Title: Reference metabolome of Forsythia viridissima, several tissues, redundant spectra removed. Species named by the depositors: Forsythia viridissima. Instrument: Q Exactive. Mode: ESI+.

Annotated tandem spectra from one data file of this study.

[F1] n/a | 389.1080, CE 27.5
{193.0497: 100 "C10H9O4+"; 211.0602: 46 "C10H11O5+"; 119.0495: 38 "C8H7O+"; 91.0549: 38 "C7H7+"; 147.0442: 37 "C9H7O2+"; 137.0599: 36 "C8H9O2+"; 165.0549: 22 "C9H9O3+"; 121.0651: 22 "C8H9O+"; 167.0704: 17 "C9H11O3+"; 67.0551: 17 "C5H7+"; 93.0705: 15 "C7H9+"; 79.0549: 12 "C6H7+"; 149.0600: 10 "C9H9O2+"; 371.0983: 10 "C16H19O10+"}
Interpretation: Composition C16H21O11+; not identified further. Likely class: Prenol lipids.

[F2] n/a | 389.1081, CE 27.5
{193.0497: 100 "C10H9O4+"; 211.0603: 50 "C10H11O5+"; 91.0548: 46 "C7H7+"; 119.0494: 40 "C8H7O+"; 137.0599: 39 "C8H9O2+"; 147.0442: 37 "C9H7O2+"; 95.0497: 26 "C6H7O+"; 121.0650: 25 "C8H9O+"; 209.1539: 25; 165.0549: 22 "C9H9O3+"; 167.0705: 20 "C9H11O3+"; 67.0550: 20 "C5H7+"; 86.0971: 19; 79.0549: 18 "C6H7+"}
Interpretation: The ion is best explained as C16H21O11+.

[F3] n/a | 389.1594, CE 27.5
{137.0598: 100 "C8H9O2+"; 300.0991: 97 "C17H16O5+•"; 285.0757: 75 "C16H13O5+"; 151.0391: 73 "C8H7O3+"; 167.0705: 49 "C9H11O3+"; 181.0496: 47 "C9H9O4+"; 371.1484: 43; 353.1386: 37 "C21H21O5+"; 217.0861: 32 "C13H13O3+"; 389.1597: 27 "C21H25O7+ (precursor)"; 209.0805: 24 "C11H13O4+"; 91.0549: 24 "C7H7+"; 219.1018: 23 "C13H15O3+"; 321.1111: 22}
Interpretation: Composition C21H25O7+; not identified further. Likely class: Furanoid lignans.

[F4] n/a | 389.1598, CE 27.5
{165.0549: 100 "C9H9O3+"; 137.0599: 76 "C8H9O2+"; 217.0861: 28 "C13H13O3+"; 151.0756: 25 "C9H11O2+"; 181.0860: 17 "C10H13O3+"; 189.0912: 17 "C12H13O2+"; 151.0392: 11 "C8H7O3+"; 371.1488: 11 "C21H23O6+"; 81.0343: 10 "C5H5O+"; 205.0860: 10 "C12H13O3+"; 341.1377: 10; 203.0705: 9 "C12H11O3+"; 122.0365: 9; 157.0653: 9 "C11H9O+"}
Interpretation: Composition C21H25O7+; not identified further.

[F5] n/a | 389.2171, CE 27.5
{209.1537: 100 "C13H21O2+"; 227.1641: 68 "C13H23O3+"; 95.0497: 64 "C6H7O+"; 133.1013: 53 "C10H13+"; 191.1430: 45 "C13H19O+"; 153.0911: 43 "C9H13O2+"; 109.0651: 35 "C7H9O+"; 97.0654: 28 "C6H9O+"; 85.0291: 28 "C4H5O2+"; 137.0601: 27 "C8H9O2+"; 147.1171: 26 "C11H15+"; 193.0498: 25 "C10H9O4+"; 86.0970: 23; 173.1323: 22 "C13H17+"}
Interpretation: Level 4: C19H32O8 | [M+H]+.

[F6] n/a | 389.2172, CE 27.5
{191.1431: 100 "C13H19O+"; 209.1537: 73 "C13H21O2+"; 227.1646: 70 "C13H23O3+"; 133.1014: 60 "C10H13+"; 107.0860: 53 "C8H11+"; 95.0497: 41 "C6H7O+"; 173.1328: 40 "C13H17+"; 149.1328: 36 "C11H17+"; 121.1015: 33 "C9H13+"; 93.0706: 31 "C7H9+"; 95.0860: 31 "C7H11+"; 147.1172: 31 "C11H15+"; 81.0708: 30 "C6H9+"; 105.0703: 29 "C8H9+"}
Interpretation: C19H33O8+; most likely C19H32O8 as [M+H]+. No structure assigned.

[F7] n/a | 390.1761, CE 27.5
{161.0599: 100 "C10H9O2+"; 137.0598: 83; 193.0861: 71 "C11H13O3+"; 105.0703: 48 "C8H9+"; 133.0650: 46 "C9H9O+"; 85.0291: 15 "C4H5O2+"; 355.1549: 14; 151.0754: 13 "C9H11O2+"; 211.0967: 13 "C11H15O4+"; 115.0545: 11 "C9H7+"; 149.0596: 8 "C9H9O2+"; 373.1649: 7; 305.1169: 7; 119.0496: 7 "C8H7O+"}
Interpretation: Tentative: Syringin (C17H24O9, [M+NH4]+), COc1cc(C=CCO)cc(OC)c1OC1OC(CO)C(O)C(O)C1O, or a close isomer.

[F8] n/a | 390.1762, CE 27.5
{161.0599: 100 "C10H9O2+"; 193.0863: 76 "C11H13O3+"; 137.0599: 66 "C8H9O2+"; 133.0651: 51 "C9H9O+"; 105.0704: 49 "C8H9+"; 211.0970: 19 "C11H15O4+"; 151.0757: 14 "C9H11O2+"; 85.0291: 11 "C4H5O2+"; 355.1536: 9; 91.0548: 9 "C7H7+"; 115.0546: 9 "C9H7+"; 373.1646: 7; 149.0596: 7 "C9H9O2+"; 119.0494: 6 "C8H7O+"}
Interpretation: Composition C17H28NO9+; not identified further.

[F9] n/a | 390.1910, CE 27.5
{137.0598: 100 "C8H9O2+"; 355.1542: 16 "C21H23O5+"; 305.1170: 12 "C20H17O3+"; 151.0754: 10 "C9H11O2+ (*Cc1ccc(OC)c(OC)c1)"; 177.0910: 10 "C11H13O2+"; 373.1654: 9 "C21H25O6+"; 323.1277: 6 "C20H19O4+"; 337.1429: 6; 122.0366: 6; 149.0596: 4 "C9H9O2+"; 237.1116: 4}
Interpretation: arctigenin, C21H24O6, [M+NH4]+, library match (level 2). SMILES COc1cc(CC2C(=O)OCC2Cc2ccc(OC)c(OC)c2)ccc1O Regioisomers cannot be ruled out by MS2.

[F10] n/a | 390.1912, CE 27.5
{137.0599: 100 "C8H9O2+"; 355.1544: 17 "C21H23O5+"; 373.1651: 11 "C21H25O6+"; 151.0756: 11 "C9H11O2+ (*Cc1ccc(OC)c(OC)c1)"; 305.1176: 10 "C20H17O3+"; 177.0913: 9 "C11H13O2+"; 323.1285: 6 "C20H19O4+"; 337.1443: 6 "C21H21O4+"; 122.0366: 5; 149.0600: 4 "C9H9O2+"}
Interpretation: Neutral formula C21H24O6 ([M+NH4]+); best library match arctigenin, SMILES COc1cc(CC2C(=O)OCC2Cc2ccc(OC)c(OC)c2)ccc1O.

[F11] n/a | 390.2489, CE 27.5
{119.0860: 100 "C9H11+"; 175.1483: 68 "C13H19+"; 137.0598: 34 "C8H9O2+"; 105.0705: 20 "C8H9+"; 107.0860: 19 "C8H11+"; 133.1015: 17 "C10H13+"; 91.0549: 10 "C7H7+"; 81.0708: 9 "C6H9+"; 167.0707: 9 "C9H11O3+"; 95.0862: 8 "C7H11+"; 69.0707: 7 "C5H9+"; 168.0744: 7; 71.0499: 7 "C4H7O+"; 372.1522: 6}
Interpretation: C19H36NO7+; most likely C19H32O7 as [M+NH4]+. No structure assigned.

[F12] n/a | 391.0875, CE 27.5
{125.0237: 100 "C6H5O3+"; 143.0341: 100 "C6H7O4+"; 97.0290: 30 "C5H5O2+"; 85.0291: 9 "C4H5O2+"; 81.0343: 8 "C5H5O+"; 127.0393: 7 "C6H7O3+"; 69.0344: 6 "C4H5O+"; 87.0083: 5 "C3H3O3+"; 109.0289: 5 "C6H5O2+"}
Interpretation: Composition C15H19O12+; not identified further.

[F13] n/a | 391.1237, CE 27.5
{211.0602: 100 "C10H11O5+"; 137.0599: 67 "C8H9O2+"; 193.0498: 52 "C10H9O4+"; 91.0549: 39 "C7H7+"; 119.0495: 34 "C8H7O+"; 121.0652: 33 "C8H9O+"; 147.0442: 28 "C9H7O2+"; 167.0706: 27 "C9H11O3+"; 149.0598: 24 "C9H9O2+"; 165.0548: 19 "C9H9O3+"; 93.0705: 19 "C7H9+"; 67.0551: 15 "C5H7+"; 79.0549: 14 "C6H7+"; 149.0237: 11 "C8H5O3+"}
Interpretation: C16H23O11+; most likely C16H22O11 as [M+H]+. No structure assigned.

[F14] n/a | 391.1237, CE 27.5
{229.0709: 100 "C10H13O6+"; 211.0603: 95 "C10H11O5+"; 119.0495: 65 "C8H7O+"; 147.0442: 62 "C9H7O2+"; 165.0550: 51 "C9H9O3+"; 137.0600: 38 "C8H9O2+"; 91.0549: 36 "C7H7+"; 183.0655: 33 "C9H11O4+"; 193.0499: 28 "C10H9O4+"; 121.0651: 20 "C8H9O+"; 149.0601: 16 "C9H9O2+"; 67.0551: 13 "C5H7+"; 149.0233: 11 "C8H5O3+"; 95.0497: 10 "C6H7O+"}
Interpretation: C16H23O11+; most likely C16H22O11 as [M+H]+. No structure assigned.

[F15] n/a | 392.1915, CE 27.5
{67.0551: 100 "C5H7+"; 109.1016: 64 "C8H13+"; 85.0291: 47 "C4H5O2+"; 105.0187: 37 "C3H5O4+"; 127.0391: 36 "C6H7O3+"; 145.0496: 20 "C6H9O4+"; 97.0289: 20 "C5H5O2+"; 87.0084: 17 "C3H3O3+"; 231.0500: 15 "C9H11O7+"; 69.0343: 12 "C4H5O+"; 109.0290: 12 "C6H5O2+"; 81.0706: 12 "C6H9+"; 81.0341: 10 "C5H5O+"; 99.0447: 8 "C5H7O2+"}
Interpretation: C17H30NO9+; most likely C17H26O9 as [M+NH4]+. No structure assigned.

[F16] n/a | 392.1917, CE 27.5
{67.0551: 100 "C5H7+"; 109.1017: 73 "C8H13+"; 105.0188: 43 "C3H5O4+"; 85.0292: 43 "C4H5O2+"; 127.0393: 34 "C6H7O3+"; 145.0498: 22 "C6H9O4+"; 87.0084: 20 "C3H3O3+"; 97.0290: 19 "C5H5O2+"; 69.0344: 16 "C4H5O+"; 81.0707: 14 "C6H9+"; 81.0343: 13 "C5H5O+"; 231.0501: 13 "C9H11O7+"; 109.0290: 11 "C6H5O2+"; 159.0290: 8 "C6H7O5+"}
Interpretation: C17H30NO9+; most likely C17H26O9 as [M+NH4]+. No structure assigned.

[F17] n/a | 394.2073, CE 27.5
{137.0599: 100 "C8H9O2+"; 197.1175: 67 "C11H17O3+"; 179.1068: 47 "C11H15O2+"; 81.0706: 11 "C6H9+"; 72.0817: 11; 109.0653: 8 "C7H9O+"; 120.0811: 8; 125.0597: 8 "C7H9O2+"; 161.0968: 6 "C11H13O+"; 70.0658: 5; 137.0965: 4 "C9H13O+"}
Interpretation: C17H32NO9+; most likely C17H28O9 as [M+NH4]+. No structure assigned.

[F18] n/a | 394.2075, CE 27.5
{85.0291: 100 "C4H5O2+"; 105.0187: 91 "C3H5O4+"; 127.0392: 80 "C6H7O3+"; 87.0083: 50 "C3H3O3+"; 145.0497: 48 "C6H9O4+"; 69.0707: 48 "C5H9+"; 97.0290: 39 "C5H5O2+"; 69.0343: 37 "C4H5O+"; 231.0502: 30; 109.0288: 25 "C6H5O2+"; 81.0342: 21 "C5H5O+"; 249.0610: 15 "C9H13O8+"; 159.0289: 13 "C6H7O5+"; 99.0445: 12 "C5H7O2+"}
Interpretation: C17H32NO9+; most likely C17H28O9 as [M+NH4]+. No structure assigned.

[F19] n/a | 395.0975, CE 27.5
{147.0441: 100 "C9H7O2+"; 119.0495: 24 "C8H7O+"; 91.0548: 10 "C7H7+"; 109.0288: 6 "C6H5O2+"; 127.0392: 5 "C6H7O3+"; 81.0342: 4 "C5H5O+"}
Interpretation: Best ion formula, uncertain: C18H19O10+.

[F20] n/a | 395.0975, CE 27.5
{147.0441: 100 "C9H7O2+"; 119.0495: 24 "C8H7O+"; 91.0548: 10 "C7H7+"; 109.0288: 6 "C6H5O2+"; 127.0392: 5 "C6H7O3+"; 81.0342: 4 "C5H5O+"}
Interpretation: Best ion formula, uncertain: C18H19O10+.

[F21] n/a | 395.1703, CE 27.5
{145.1013: 100 "C11H13+"; 187.1120: 85 "C13H15O+"; 105.0704: 74 "C8H9+"; 395.1709: 63 "C20H27O8+ (precursor)"; 215.1068: 60 "C14H15O2+"; 233.1172: 48 "C14H17O3+"; 173.0963: 44 "C12H13O+"; 159.1170: 44 "C12H15+"; 93.0705: 42 "C7H9+"; 205.1225: 40 "C13H17O2+"; 191.1070: 35 "C12H15O2+"; 69.0344: 32 "C4H5O+"; 81.0343: 31 "C5H5O+"; 127.0393: 31 "C6H7O3+"}
Interpretation: Composition C20H27O8+; not identified further.

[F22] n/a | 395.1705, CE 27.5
{145.1013: 100 "C11H13+"; 187.1119: 90 "C13H15O+"; 105.0704: 78 "C8H9+"; 395.1705: 66 "C20H27O8+ (precursor)"; 215.1069: 61 "C14H15O2+"; 173.0963: 44 "C12H13O+"; 233.1174: 42 "C14H17O3+"; 205.1225: 40 "C13H17O2+"; 159.1170: 38 "C12H15+"; 93.0705: 36 "C7H9+"; 191.1067: 32 "C12H15O2+"; 81.0343: 31 "C5H5O+"; 91.0549: 31 "C7H7+"; 127.0393: 30 "C6H7O3+"}
Interpretation: Composition C20H27O8+; not identified further.

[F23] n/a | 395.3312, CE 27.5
{395.3309: 100 "C28H43O+ (precursor)"; 91.0548: 33 "C7H7+"; 95.0861: 30 "C7H11+"; 377.3205: 27 "C28H41+"; 107.0860: 27 "C8H11+"; 241.1949: 24 "C18H25+"; 81.0705: 23 "C6H9+"; 119.0858: 20 "C9H11+"; 105.0704: 20 "C8H9+"; 93.0704: 19 "C7H9+"; 215.1791: 18 "C16H23+"; 163.1481: 17 "C12H19+"; 145.1013: 17 "C11H13+"; 173.1326: 17 "C13H17+"}
Interpretation: Composition C28H43O+; not identified further. Likely class: Steroids and steroid derivatives.

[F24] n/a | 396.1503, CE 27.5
{85.0291: 100 "C4H5O2+"; 127.0393: 80 "C6H7O3+"; 105.0187: 68 "C3H5O4+"; 87.0083: 41 "C3H3O3+"; 97.0290: 41 "C5H5O2+"; 145.0497: 40 "C6H9O4+"; 69.0344: 32 "C4H5O+"; 109.0289: 31 "C6H5O2+"; 231.0502: 31 "C9H11O7+"; 81.0343: 27 "C5H5O+"; 159.0290: 22 "C6H7O5+"; 99.0446: 14 "C5H7O2+"; 55.0187: 10 "C3H3O+"; 249.0607: 10 "C9H13O8+"}
Interpretation: C15H26NO11+; most likely C15H22O11 as [M+NH4]+. No structure assigned.

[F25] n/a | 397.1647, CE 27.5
{397.1648: 100 "C23H25O6+ (precursor)"; 137.0598: 70 "C8H9O2+"; 273.1127: 58 "C16H17O4+"; 213.0911: 21 "C14H13O2+"; 243.1020: 17 "C15H15O3+"; 198.0678: 16 "C13H10O2+•"; 161.0598: 14 "C10H9O2+"; 354.1455: 14; 225.0912: 10 "C15H13O2+"; 91.0549: 10 "C7H7+"; 151.0752: 10 "C9H11O2+"; 197.0966: 10 "C14H13O+"; 379.1533: 9; 107.0859: 9 "C8H11+"}
Interpretation: Composition C23H25O6+; not identified further.

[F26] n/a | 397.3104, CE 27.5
{149.1327: 100 "C11H17+"; 161.1327: 47 "C12H17+"; 163.1483: 36 "C12H19+"; 107.0860: 36 "C8H11+"; 95.0861: 30 "C7H11+"; 93.0705: 30 "C7H9+"; 119.0859: 27 "C9H11+"; 397.3094: 26 "C27H41O2+ (precursor)"; 81.0706: 25 "C6H9+"; 105.0703: 24 "C8H9+"; 121.1015: 23 "C9H13+"; 203.1797: 22 "C15H23+"; 133.1014: 19 "C10H13+"; 147.1169: 19 "C11H15+"}
Interpretation: Composition C27H41O2+; not identified further.

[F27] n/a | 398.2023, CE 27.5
{85.0291: 100 "C4H5O2+"; 105.0187: 79 "C3H5O4+"; 127.0392: 65 "C6H7O3+"; 59.0500: 65 "C3H7O+"; 182.0498: 58; 266.1071: 49; 87.0083: 42 "C3H3O3+"; 69.0343: 37 "C4H5O+"; 97.0288: 31 "C5H5O2+"; 109.0287: 27 "C6H5O2+"; 145.0495: 26 "C6H9O4+"; 81.0343: 21 "C5H5O+"; 231.0498: 19; 133.1225: 16 "C7H17O2+"}
Interpretation: C16H32NO10+; most likely C16H28O10 as [M+NH4]+. No structure assigned.

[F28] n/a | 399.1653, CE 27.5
{131.0494: 100 "C9H7O+"; 163.0755: 52 "C10H11O2+"; 103.0548: 46 "C8H7+"; 85.0291: 29 "C4H5O2+"; 148.0520: 13 "C9H8O2+•"; 69.0343: 11 "C4H5O+"; 97.0291: 8 "C5H5O2+"; 127.0392: 7 "C6H7O3+"; 57.0344: 7 "C3H5O+"; 107.0496: 6 "C7H7O+"; 167.0702: 6 "C9H11O3+"; 81.0342: 5 "C5H5O+"; 109.0288: 4 "C6H5O2+"; 161.0598: 4 "C10H9O2+"}
Interpretation: Composition C19H27O9+; not identified further.

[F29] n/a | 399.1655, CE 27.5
{93.0706: 100 "C7H9+"; 81.0707: 61 "C6H9+"; 123.1172: 43 "C9H15+"; 127.0393: 33 "C6H7O3+"; 85.0292: 28 "C4H5O2+"; 151.1120: 28 "C10H15O+"; 69.0344: 23 "C4H5O+"; 87.0084: 16 "C3H3O3+"; 109.0290: 16 "C6H5O2+"; 81.0343: 15 "C5H5O+"; 95.0862: 15 "C7H11+"; 133.1016: 13 "C10H13+"; 97.0291: 13 "C5H5O2+"; 91.0551: 12 "C7H7+"}
Interpretation: Composition C19H27O9+; not identified further.

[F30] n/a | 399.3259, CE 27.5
{191.1795: 100 "C14H23+"; 95.0861: 96 "C7H11+"; 399.3263: 74 "C27H43O2+ (precursor)"; 107.0860: 61 "C8H11+"; 135.1169: 54 "C10H15+"; 121.1015: 48 "C9H13+"; 81.0706: 47 "C6H9+"; 93.0704: 44 "C7H9+"; 109.1016: 43 "C8H13+"; 149.1326: 35 "C11H17+"; 119.0859: 30 "C9H11+"; 147.1169: 27 "C11H15+"; 133.1013: 27 "C10H13+"; 209.1539: 25 "C13H21O2+"}
Interpretation: Level 3: related to the [M+H-2H2O]+ ion of Obeticholic acid, CCC1C(O)C2C3CCC(C(C)CCC(=O)O)C3(C)CCC2C2(C)CCC(O)CC12, with +CH2 (+14.0157 Da). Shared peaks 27, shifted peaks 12. Ion formula C27H43O2+. Suggests one more CH2 (methylated form or homolog). The link is tentative.

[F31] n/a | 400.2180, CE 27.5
{85.0291: 100 "C4H5O2+"; 73.0292: 65 "C3H5O2+"; 145.0496: 62 "C6H9O4+"; 97.0290: 44 "C5H5O2+"; 163.0602: 37 "C6H11O5+"; 115.0393: 34 "C5H7O3+"; 69.0343: 31 "C4H5O+"; 127.0392: 28 "C6H7O3+"; 57.0344: 28 "C3H5O+"; 61.0294: 13 "C2H5O2+"; 133.0496: 10 "C5H9O4+"; 109.0288: 8 "C6H5O2+"; 81.0342: 6 "C5H5O+"; 251.1484: 5}
Interpretation: C16H34NO10+; most likely C16H30O10 as [M+NH4]+. No structure assigned.
Structure candidates for C16H30O10 [M+NH4]+, most likely first: CC(C)CCOC1OC(COC2OCC(O)C(O)C2O)C(O)C(O)C1O (10%); CCCCCOC1OC(COC2OCC(O)C(O)C2O)C(O)C(O)C1O (in silico) (8%); none of these (82%)

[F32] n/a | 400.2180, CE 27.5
{85.0291: 100 "C4H5O2+"; 145.0497: 71 "C6H9O4+"; 73.0292: 61 "C3H5O2+"; 97.0290: 53 "C5H5O2+"; 163.0602: 41 "C6H11O5+"; 115.0394: 36 "C5H7O3+"; 69.0344: 31 "C4H5O+"; 127.0392: 29 "C6H7O3+"; 57.0344: 27 "C3H5O+"; 61.0293: 11 "C2H5O2+"; 251.1491: 10 "C11H23O6+"; 109.0290: 10 "C6H5O2+"; 133.0495: 9 "C5H9O4+"; 91.0397: 6 "C3H7O3+"}
Interpretation: C16H34NO10+; most likely C16H30O10 as [M+NH4]+. No structure assigned.
Structure candidates for C16H30O10 [M+NH4]+, most likely first: CC(C)CCOC1OC(COC2OCC(O)C(O)C2O)C(O)C(O)C1O (10%); CCCCCOC1OC(COC2OCC(O)C(O)C2O)C(O)C(O)C1O (in silico) (8%); none of these (82%)

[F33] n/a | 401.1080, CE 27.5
{181.0497: 100 "C9H9O4+"; 123.0080: 28; 305.0656: 24 "C15H13O7+"; 141.0184: 14 "C6H5O4+"; 85.0291: 8 "C4H5O2+"; 95.0134: 7 "C5H3O2+"; 277.0706: 7 "C14H13O6+"; 209.0807: 6 "C11H13O4+"; 55.0187: 5 "C3H3O+"; 167.0708: 4 "C9H11O3+"; 147.0438: 4 "C9H7O2+"; 69.0344: 4 "C4H5O+"}
Interpretation: C17H21O11+; most likely C17H20O11 as [M+H]+. No structure assigned.
